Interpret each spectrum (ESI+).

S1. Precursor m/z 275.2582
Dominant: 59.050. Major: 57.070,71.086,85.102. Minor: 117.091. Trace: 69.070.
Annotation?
C16H35O3+; most likely C16H34O3 as [M+H]+. No structure assigned. Estimated probability 0.99. RT 129 s. Energy setting: 35.
Candidates for C16H34O3 [M+H]+, with the chance of each: 1-(1-decoxypropan-2-yloxy)propan-2-ol, CCCCCCCCCCOCC(C)OCC(C)O: 11% | CC(C)CCCC(C)CCOCC(C)OCC(C)O (in silico): 8% | other: 81%
Peak assignments: 117.091 C6H13O2+ | 85.102 C6H13+ | 71.086 C5H11+ | 59.050 C3H7O+ | 57.070 C4H9+

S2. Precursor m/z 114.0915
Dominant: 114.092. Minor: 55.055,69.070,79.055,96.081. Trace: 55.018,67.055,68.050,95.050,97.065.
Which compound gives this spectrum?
Ion formula C6H12NO+; adduct and structure open. Estimated probability 1.00. RT 143 s. Energy setting: 35.
Peak assignments: 114.092 C6H12NO+ precursor | 97.065 C6H9O+ loss of NH3 | 96.081 C6H10N+ loss of H2O | 79.055 C6H7+ loss of H2O + NH3 | 69.070 C5H9+ loss of CH3NO | 68.050 C4H6N+ loss of C2H6O | 67.055 C5H7+ loss of CH5NO | 55.055 C4H7+ loss of C2H5NO | 55.018 C3H3O+ loss of C3H9N

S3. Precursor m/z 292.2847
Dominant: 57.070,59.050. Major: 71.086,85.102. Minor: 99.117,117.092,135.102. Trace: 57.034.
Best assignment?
C16H38NO3+; most likely C16H34O3 as [M+NH4]+. No structure assigned. Estimated probability 0.95. RT 151 s. Energy setting: 35.
Peak assignments: 135.102 C6H15O3+ | 117.092 C6H13O2+ | 99.117 C7H15+ | 85.102 C6H13+ | 71.086 C5H11+ | 59.050 C3H7O+ | 57.070 C4H9+

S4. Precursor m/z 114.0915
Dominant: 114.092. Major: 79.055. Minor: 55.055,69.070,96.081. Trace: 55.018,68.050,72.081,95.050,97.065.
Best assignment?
Ion formula C6H12NO+; adduct and structure open. Estimated probability 1.00. RT 127 s. Energy setting: 35.
Peak assignments: 114.092 C6H12NO+ precursor | 97.065 C6H9O+ loss of NH3 | 96.081 C6H10N+ loss of H2O | 79.055 C6H7+ loss of H2O + NH3 | 72.081 C4H10N+ loss of C2H2O | 69.070 C5H9+ loss of CH3NO | 68.050 C4H6N+ loss of C2H6O | 55.055 C4H7+ loss of C2H5NO | 55.018 C3H3O+ loss of C3H9N

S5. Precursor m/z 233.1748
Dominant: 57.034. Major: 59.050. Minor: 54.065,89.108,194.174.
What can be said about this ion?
Ion formula C12H25O4+; adduct and structure open. Estimated probability 0.96. RT 145 s. Energy setting: 35.
Candidates, with the chance of each: Tetrapropylene glycol, CC(O)COC(C)COC(C)COC(C)CO as [M+H-H2O]+: 12% | 3-[3-(3-prop-2-enoxypropoxy)propoxy]propan-1-ol, C=CCOCCCOCCCOCCCO as [M+H]+: 6% | other: 82%
Peak assignments: 59.050 C3H7O+ | 57.034 C3H5O+

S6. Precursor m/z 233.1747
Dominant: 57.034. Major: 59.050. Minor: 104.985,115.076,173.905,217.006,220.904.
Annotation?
Ion formula C12H25O4+; adduct and structure open. Estimated probability 0.98. RT 140 s. Energy setting: 35.
Candidates, with the chance of each: C=CCOCC(C)OCC(C)OCC(C)O as [M+H]+: 5% | Tetrapropylene glycol, CC(O)COC(C)COC(C)COC(C)CO as [M+H-H2O]+: 5% | other: 90%
Peak assignments: 115.076 C6H11O2+ | 59.050 C3H7O+ | 57.034 C3H5O+

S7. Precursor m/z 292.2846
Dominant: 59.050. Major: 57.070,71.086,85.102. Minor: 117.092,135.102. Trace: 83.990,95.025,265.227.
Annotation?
C16H38NO3+; most likely C16H34O3 as [M+NH4]+. No structure assigned. Estimated probability 0.95. RT 118 s. Energy setting: 35.
Peak assignments: 135.102 C6H15O3+ | 117.092 C6H13O2+ | 85.102 C6H13+ | 71.086 C5H11+ | 59.050 C3H7O+ | 57.070 C4H9+

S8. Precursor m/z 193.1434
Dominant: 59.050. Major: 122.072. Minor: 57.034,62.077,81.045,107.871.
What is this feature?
C9H21O4+; most likely C9H20O4 as [M+H]+. No structure assigned. Class: Organooxygen compounds. Estimated probability 0.97. RT 148 s. Energy setting: 35.
Candidates for C9H20O4 [M+H]+, with the chance of each: 2-[2-(2-hydroxypropoxy)propoxy]propan-1-ol, CC(O)COC(C)COC(C)CO: 13% | 3-[3-(3-hydroxypropoxy)propoxy]propan-1-ol, OCCCOCCCOCCCO: 6% | 1-[2-(2-hydroxypropoxy)propoxy]propan-2-ol, CC(O)COCC(C)OCC(C)O: 4% | other: 77%
Peak assignments: 59.050 C3H7O+ | 57.034 C3H5O+

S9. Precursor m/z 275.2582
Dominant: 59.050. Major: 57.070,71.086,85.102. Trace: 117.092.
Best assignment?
C16H35O3+; most likely C16H34O3 as [M+H]+. No structure assigned. Estimated probability 0.99. RT 118 s. Energy setting: 35.
Candidates for C16H34O3 [M+H]+, with the chance of each: 1-(1-decoxypropan-2-yloxy)propan-2-ol, CCCCCCCCCCOCC(C)OCC(C)O: 11% | CC(C)CCCC(C)CCOCC(C)OCC(C)O (in silico): 8% | other: 81%
Peak assignments: 85.102 C6H13+ | 71.086 C5H11+ | 59.050 C3H7O+ | 57.070 C4H9+

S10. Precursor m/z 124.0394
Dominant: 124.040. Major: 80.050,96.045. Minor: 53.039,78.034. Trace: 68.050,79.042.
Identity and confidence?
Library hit: nicotinic acid; C6H5NO2; [M+H]+; O=C(O)c1cccnc1. The isomer Isonicotinic acid (O=C(O)c1ccncc1) fits about as well. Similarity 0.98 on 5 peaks. RT 142 s. Energy setting: 35.
Peak assignments: 124.040 C6H6NO2+ precursor | 96.045 C5H6NO+ loss of CO | 80.050 C5H6N+ loss of CO2 | 78.034 C5H4N+ loss of CH2O2 | 68.050 C4H6N+ loss of C2O2 | 53.039 C4H5+ loss of C2HNO2

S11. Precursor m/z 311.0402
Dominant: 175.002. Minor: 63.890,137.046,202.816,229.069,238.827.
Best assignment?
Ion formula C10H8KN8O2+; adduct and structure open. This ion alone may not settle the call. Estimated probability 0.96. RT 149 s. Energy setting: 35.
Peak assignments: 175.002 C5H4KN4O+ | 137.046 C5H5N4O+

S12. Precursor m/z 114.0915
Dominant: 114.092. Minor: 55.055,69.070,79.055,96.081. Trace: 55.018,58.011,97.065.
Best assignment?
Ion formula C6H12NO+; adduct and structure open. Estimated probability 1.00. RT 122 s. Energy setting: 35.
Peak assignments: 114.092 C6H12NO+ precursor | 97.065 C6H9O+ loss of NH3 | 96.081 C6H10N+ loss of H2O | 79.055 C6H7+ loss of H2O + NH3 | 69.070 C5H9+ loss of CH3NO | 55.055 C4H7+ loss of C2H5NO | 55.018 C3H3O+ loss of C3H9N

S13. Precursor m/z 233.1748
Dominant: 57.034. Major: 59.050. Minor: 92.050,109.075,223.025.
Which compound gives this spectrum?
Ion formula C12H25O4+; adduct and structure open. Estimated probability 0.96. RT 150 s. Energy setting: 35.
Candidates, with the chance of each: Tetrapropylene glycol, CC(O)COC(C)COC(C)COC(C)CO as [M+H-H2O]+: 6% | 3-[3-(3-prop-2-enoxypropoxy)propoxy]propan-1-ol, C=CCOCCCOCCCOCCCO as [M+H]+: 5% | CC=COC(C)COCC(C)OCC(C)O as [M+H]+ (in silico): 4% | other: 85%
Peak assignments: 59.050 C3H7O+ | 57.034 C3H5O+

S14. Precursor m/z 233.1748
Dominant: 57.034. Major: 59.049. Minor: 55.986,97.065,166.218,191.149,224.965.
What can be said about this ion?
Ion formula C12H25O4+; adduct and structure open. Estimated probability 0.99. RT 130 s. Energy setting: 35.
Peak assignments: 97.065 C6H9O+ | 59.049 C3H7O+ | 57.034 C3H5O+

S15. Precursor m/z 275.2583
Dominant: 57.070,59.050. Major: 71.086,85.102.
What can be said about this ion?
C16H35O3+; most likely C16H34O3 as [M+H]+. No structure assigned. Estimated probability 0.99. RT 124 s. Energy setting: 35.
Candidates for C16H34O3 [M+H]+, with the chance of each: 1-(1-decoxypropan-2-yloxy)propan-2-ol, CCCCCCCCCCOCC(C)OCC(C)O: 11% | CC(C)CCCC(C)CCOCC(C)OCC(C)O (in silico): 8% | other: 81%
Peak assignments: 85.102 C6H13+ | 71.086 C5H11+ | 59.050 C3H7O+ | 57.070 C4H9+

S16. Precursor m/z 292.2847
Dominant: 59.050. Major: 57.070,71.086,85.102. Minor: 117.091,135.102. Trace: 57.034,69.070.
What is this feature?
C16H38NO3+; most likely C16H34O3 as [M+NH4]+. No structure assigned. Estimated probability 0.95. RT 146 s. Energy setting: 35.
Peak assignments: 135.102 C6H15O3+ | 117.091 C6H13O2+ | 85.102 C6H13+ | 71.086 C5H11+ | 59.050 C3H7O+ | 57.070 C4H9+

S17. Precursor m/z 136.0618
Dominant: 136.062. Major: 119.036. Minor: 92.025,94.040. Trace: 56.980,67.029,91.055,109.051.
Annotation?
Ion formula C5H6N5+; adduct and structure open. Class: Imidazopyrimidines. Estimated probability 1.00. RT 142 s. Energy setting: 35.
Peak assignments: 136.062 C5H6N5+ precursor | 119.036 C5H3N4+ loss of NH3 | 109.051 C4H5N4+ loss of HCN | 94.040 C4H4N3+ loss of CH2N2 | 92.025 C4H2N3+ loss of CH4N2 | 67.029 C3H3N2+ loss of C2H3N3

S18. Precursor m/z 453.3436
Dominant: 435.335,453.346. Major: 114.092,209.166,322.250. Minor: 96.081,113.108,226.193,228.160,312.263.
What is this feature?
Ion formula C24H45N4O4+; adduct and structure open. Class: Lactams. Estimated probability 0.99. RT 117 s. Energy setting: 35.
Peak assignments: 453.346 C24H45N4O4+ precursor | 435.335 C24H43N4O3+ loss of H2O | 322.250 C18H32N3O2+ | 228.160 C12H22NO3+ | 226.193 C12H24N3O+ | 209.166 C12H21N2O+ | 114.092 C6H12NO+ | 113.108 C6H13N2+ | 96.081 C6H10N+

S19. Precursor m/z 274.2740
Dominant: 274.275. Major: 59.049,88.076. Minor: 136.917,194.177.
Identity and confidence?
Ion formula C16H36NO2+; adduct and structure open. Estimated probability 0.95. RT 119 s. Energy setting: 35.
Candidates for C16H32O2 [M+NH4]+, with the chance of each: Palmitic acid, CCCCCCCCCCCCCCCC(=O)O: 30% | Methyl pentadecanoate, CCCCCCCCCCCCCCC(=O)OC: 3% | other: 67%
Peak assignments: 274.275 C16H36NO2+ precursor | 88.076 C4H10NO+ | 59.049 C3H7O+

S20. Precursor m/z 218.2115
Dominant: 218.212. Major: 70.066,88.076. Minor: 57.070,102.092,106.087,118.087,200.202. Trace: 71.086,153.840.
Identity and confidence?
Ion formula C12H28NO2+; adduct and structure open. Class: Organonitrogen compounds. Estimated probability 1.00. RT 133 s. Energy setting: 35.
Peak assignments: 218.212 C12H28NO2+ precursor | 200.202 C12H26NO+ loss of H2O | 118.087 C5H12NO2+ | 106.087 C4H12NO2+ | 102.092 C5H12NO+ | 88.076 C4H10NO+ | 71.086 C5H11+ | 70.066 C4H8N+ | 57.070 C4H9+

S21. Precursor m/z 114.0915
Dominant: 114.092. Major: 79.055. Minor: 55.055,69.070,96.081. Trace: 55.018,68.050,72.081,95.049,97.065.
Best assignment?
Ion formula C6H12NO+; adduct and structure open. Estimated probability 1.00. RT 132 s. Energy setting: 35.
Peak assignments: 114.092 C6H12NO+ precursor | 97.065 C6H9O+ loss of NH3 | 96.081 C6H10N+ loss of H2O | 79.055 C6H7+ loss of H2O + NH3 | 72.081 C4H10N+ loss of C2H2O | 69.070 C5H9+ loss of CH3NO | 68.050 C4H6N+ loss of C2H6O | 55.055 C4H7+ loss of C2H5NO | 55.018 C3H3O+ loss of C3H9N

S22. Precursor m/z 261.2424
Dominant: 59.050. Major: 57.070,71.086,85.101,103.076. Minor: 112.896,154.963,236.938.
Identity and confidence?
C15H33O3+; most likely C15H32O3 as [M+H]+. No structure assigned. Class: Organooxygen compounds. Estimated probability 0.97. RT 136 s. Energy setting: 35.
Candidates for C15H32O3 [M+H]+, with the chance of each: 1-[2-(2-methoxyethoxy)ethoxy]decane, CCCCCCCCCCOCCOCCOC: 45% | other: 55%
Peak assignments: 103.076 C5H11O2+ | 85.101 C6H13+ | 71.086 C5H11+ | 59.050 C3H7O+ | 57.070 C4H9+

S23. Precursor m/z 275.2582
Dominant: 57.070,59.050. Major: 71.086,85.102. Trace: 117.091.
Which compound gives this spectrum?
C16H35O3+; most likely C16H34O3 as [M+H]+. No structure assigned. Estimated probability 0.99. RT 134 s. Energy setting: 35.
Candidates for C16H34O3 [M+H]+, with the chance of each: 1-(1-decoxypropan-2-yloxy)propan-2-ol, CCCCCCCCCCOCC(C)OCC(C)O: 11% | CC(C)CCCC(C)CCOCC(C)OCC(C)O (in silico): 8% | other: 81%
Peak assignments: 85.102 C6H13+ | 71.086 C5H11+ | 59.050 C3H7O+ | 57.070 C4H9+

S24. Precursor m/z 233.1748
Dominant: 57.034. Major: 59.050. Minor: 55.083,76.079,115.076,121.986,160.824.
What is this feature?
Ion formula C12H25O4+; adduct and structure open. Estimated probability 0.98. RT 135 s. Energy setting: 35.
Candidates, with the chance of each: C=CCOCC(C)OCC(C)OCC(C)O as [M+H]+: 5% | Tetrapropylene glycol, CC(O)COC(C)COC(C)COC(C)CO as [M+H-H2O]+: 5% | other: 90%
Peak assignments: 115.076 C6H11O2+ | 59.050 C3H7O+ | 57.034 C3H5O+

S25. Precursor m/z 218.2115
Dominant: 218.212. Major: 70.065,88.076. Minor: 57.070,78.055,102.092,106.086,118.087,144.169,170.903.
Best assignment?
Ion formula C12H28NO2+; adduct and structure open. Estimated probability 0.98. RT 139 s. Energy setting: 35.
Candidates, with the chance of each: Dodecanoic acid, CCCCCCCCCCCC(=O)O as [M+NH4]+: 30% | 2-[2-hydroxyethyl(octyl)amino]ethanol, CCCCCCCCN(CCO)CCO as [M+H]+: 15% | other: 55%
Peak assignments: 218.212 C12H28NO2+ precursor | 118.087 C5H12NO2+ | 106.086 C4H12NO2+ | 102.092 C5H12NO+ | 88.076 C4H10NO+ | 78.055 C2H8NO2+ | 70.065 C4H8N+ | 57.070 C4H9+

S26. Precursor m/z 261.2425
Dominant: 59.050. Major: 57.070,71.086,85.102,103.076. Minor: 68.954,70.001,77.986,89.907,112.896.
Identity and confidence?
C15H33O3+; most likely C15H32O3 as [M+H]+. No structure assigned. Class: Organooxygen compounds. Estimated probability 0.97. RT 125 s. Energy setting: 35.
Candidates for C15H32O3 [M+H]+, with the chance of each: 1-[2-(2-methoxyethoxy)ethoxy]decane, CCCCCCCCCCOCCOCCOC: 45% | other: 55%
Peak assignments: 103.076 C5H11O2+ | 85.102 C6H13+ | 71.086 C5H11+ | 59.050 C3H7O+ | 57.070 C4H9+

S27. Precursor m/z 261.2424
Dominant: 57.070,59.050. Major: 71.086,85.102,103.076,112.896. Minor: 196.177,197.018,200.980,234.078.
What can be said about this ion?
C15H33O3+; most likely C15H32O3 as [M+H]+. No structure assigned. Estimated probability 0.97. RT 142 s. Energy setting: 35.
Candidates for C15H32O3 [M+H]+, with the chance of each: 1-[2-(2-methoxyethoxy)ethoxy]decane, CCCCCCCCCCOCCOCCOC: 45% | other: 55%
Peak assignments: 103.076 C5H11O2+ | 85.102 C6H13+ | 71.086 C5H11+ | 59.050 C3H7O+ | 57.070 C4H9+

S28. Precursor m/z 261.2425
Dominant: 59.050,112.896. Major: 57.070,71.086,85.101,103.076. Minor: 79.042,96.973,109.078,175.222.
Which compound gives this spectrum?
C15H33O3+; most likely C15H32O3 as [M+H]+. No structure assigned. Class: Organooxygen compounds. Estimated probability 0.97. RT 147 s. Energy setting: 35.
Candidates for C15H32O3 [M+H]+, with the chance of each: 1-[2-(2-methoxyethoxy)ethoxy]decane, CCCCCCCCCCOCCOCCOC: 45% | other: 55%
Peak assignments: 103.076 C5H11O2+ | 85.101 C6H13+ | 71.086 C5H11+ | 59.050 C3H7O+ | 57.070 C4H9+

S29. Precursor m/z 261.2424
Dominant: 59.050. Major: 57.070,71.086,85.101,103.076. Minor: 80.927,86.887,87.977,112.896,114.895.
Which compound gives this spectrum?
C15H33O3+; most likely C15H32O3 as [M+H]+. No structure assigned. Class: Organooxygen compounds. Estimated probability 0.97. RT 131 s. Energy setting: 35.
Candidates for C15H32O3 [M+H]+, with the chance of each: 1-[2-(2-methoxyethoxy)ethoxy]decane, CCCCCCCCCCOCCOCCOC: 45% | other: 55%
Peak assignments: 103.076 C5H11O2+ | 85.101 C6H13+ | 71.086 C5H11+ | 59.050 C3H7O+ | 57.070 C4H9+

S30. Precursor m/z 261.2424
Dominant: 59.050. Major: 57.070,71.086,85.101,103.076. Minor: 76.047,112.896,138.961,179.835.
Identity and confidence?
C15H33O3+; most likely C15H32O3 as [M+H]+. No structure assigned. Class: Organooxygen compounds. Estimated probability 0.97. RT 120 s. Energy setting: 35.
Candidates for C15H32O3 [M+H]+, with the chance of each: 1-[2-(2-methoxyethoxy)ethoxy]decane, CCCCCCCCCCOCCOCCOC: 45% | other: 55%
Peak assignments: 103.076 C5H11O2+ | 85.101 C6H13+ | 71.086 C5H11+ | 59.050 C3H7O+ | 57.070 C4H9+

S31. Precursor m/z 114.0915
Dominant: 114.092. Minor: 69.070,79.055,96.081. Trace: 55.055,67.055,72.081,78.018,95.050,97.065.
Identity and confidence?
Ion formula C6H12NO+; adduct and structure open. Estimated probability 1.00. RT 148 s. Energy setting: 35.
Peak assignments: 114.092 C6H12NO+ precursor | 97.065 C6H9O+ loss of NH3 | 96.081 C6H10N+ loss of H2O | 79.055 C6H7+ loss of H2O + NH3 | 72.081 C4H10N+ loss of C2H2O | 69.070 C5H9+ loss of CH3NO | 67.055 C5H7+ loss of CH5NO | 55.055 C4H7+ loss of C2H5NO

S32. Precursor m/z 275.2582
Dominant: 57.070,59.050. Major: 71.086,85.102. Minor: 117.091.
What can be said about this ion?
C16H35O3+; most likely C16H34O3 as [M+H]+. No structure assigned. Estimated probability 0.98. RT 150 s. Energy setting: 35.
Candidates for C16H34O3 [M+H]+, with the chance of each: 1-(1-decoxypropan-2-yloxy)propan-2-ol, CCCCCCCCCCOCC(C)OCC(C)O: 11% | CC(C)CCCC(C)CCOCC(C)OCC(C)O (in silico): 8% | other: 81%
Peak assignments: 117.091 C6H13O2+ | 85.102 C6H13+ | 71.086 C5H11+ | 59.050 C3H7O+ | 57.070 C4H9+

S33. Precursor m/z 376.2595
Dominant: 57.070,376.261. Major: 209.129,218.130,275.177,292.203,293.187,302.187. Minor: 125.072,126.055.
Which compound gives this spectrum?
Ion formula C21H34N3O3+; adduct and structure open. Class: Benzene and substituted derivatives. Estimated probability 0.97. RT 115 s. Energy setting: 35.
Peak assignments: 376.261 C21H34N3O3+ precursor | 302.187 C17H24N3O2+ loss of C4H10O | 293.187 C16H25N2O3+ loss of C5H9N | 292.203 C16H26N3O2+ loss of C5H8O | 275.177 C16H23N2O2+ | 218.130 C12H16N3O+ | 209.129 C11H17N2O2+ | 126.055 C6H8NO2+ | 125.072 C6H9N2O+ | 57.070 C4H9+

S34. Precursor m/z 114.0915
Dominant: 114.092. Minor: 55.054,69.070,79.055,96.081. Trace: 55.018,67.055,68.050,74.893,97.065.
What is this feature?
Ion formula C6H12NO+; adduct and structure open. Estimated probability 1.00. RT 117 s. Energy setting: 35.
Peak assignments: 114.092 C6H12NO+ precursor | 97.065 C6H9O+ loss of NH3 | 96.081 C6H10N+ loss of H2O | 79.055 C6H7+ loss of H2O + NH3 | 69.070 C5H9+ loss of CH3NO | 68.050 C4H6N+ loss of C2H6O | 67.055 C5H7+ loss of CH5NO | 55.054 C4H7+ loss of C2H5NO | 55.018 C3H3O+ loss of C3H9N

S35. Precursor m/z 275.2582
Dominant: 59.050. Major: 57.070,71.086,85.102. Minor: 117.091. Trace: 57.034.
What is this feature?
C16H35O3+; most likely C16H34O3 as [M+H]+. No structure assigned. Estimated probability 0.98. RT 139 s. Energy setting: 35.
Candidates for C16H34O3 [M+H]+, with the chance of each: 1-(1-decoxypropan-2-yloxy)propan-2-ol, CCCCCCCCCCOCC(C)OCC(C)O: 11% | CC(C)CCCC(C)CCOCC(C)OCC(C)O (in silico): 8% | other: 81%
Peak assignments: 117.091 C6H13O2+ | 85.102 C6H13+ | 71.086 C5H11+ | 59.050 C3H7O+ | 57.070 C4H9+

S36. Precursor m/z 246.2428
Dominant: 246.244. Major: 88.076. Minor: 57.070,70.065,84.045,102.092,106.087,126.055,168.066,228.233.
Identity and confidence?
Ion formula C14H32NO2+; adduct and structure open. Estimated probability 0.98. RT 120 s. Energy setting: 35.
Peak assignments: 246.244 C14H32NO2+ precursor | 228.233 C14H30NO+ loss of H2O | 57.070 C4H9+

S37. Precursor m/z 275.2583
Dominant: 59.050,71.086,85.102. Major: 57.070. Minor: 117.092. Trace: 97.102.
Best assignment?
C16H35O3+; most likely C16H34O3 as [M+H]+. No structure assigned. Estimated probability 0.99. RT 144 s. Energy setting: 35.
Candidates for C16H34O3 [M+H]+, with the chance of each: 1-(1-decoxypropan-2-yloxy)propan-2-ol, CCCCCCCCCCOCC(C)OCC(C)O: 11% | CC(C)CCCC(C)CCOCC(C)OCC(C)O (in silico): 8% | other: 81%
Peak assignments: 117.092 C6H13O2+ | 85.102 C6H13+ | 71.086 C5H11+ | 59.050 C3H7O+ | 57.070 C4H9+

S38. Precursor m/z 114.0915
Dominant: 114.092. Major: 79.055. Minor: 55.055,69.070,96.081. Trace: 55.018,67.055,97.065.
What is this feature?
Ion formula C6H12NO+; adduct and structure open. Estimated probability 1.00. RT 138 s. Energy setting: 35.
Peak assignments: 114.092 C6H12NO+ precursor | 97.065 C6H9O+ loss of NH3 | 96.081 C6H10N+ loss of H2O | 79.055 C6H7+ loss of H2O + NH3 | 69.070 C5H9+ loss of CH3NO | 67.055 C5H7+ loss of CH5NO | 55.055 C4H7+ loss of C2H5NO | 55.018 C3H3O+ loss of C3H9N

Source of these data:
Sample origin: Vibrio cholerae
Mass spectrometer: Thermo Fusion Orbitrap
This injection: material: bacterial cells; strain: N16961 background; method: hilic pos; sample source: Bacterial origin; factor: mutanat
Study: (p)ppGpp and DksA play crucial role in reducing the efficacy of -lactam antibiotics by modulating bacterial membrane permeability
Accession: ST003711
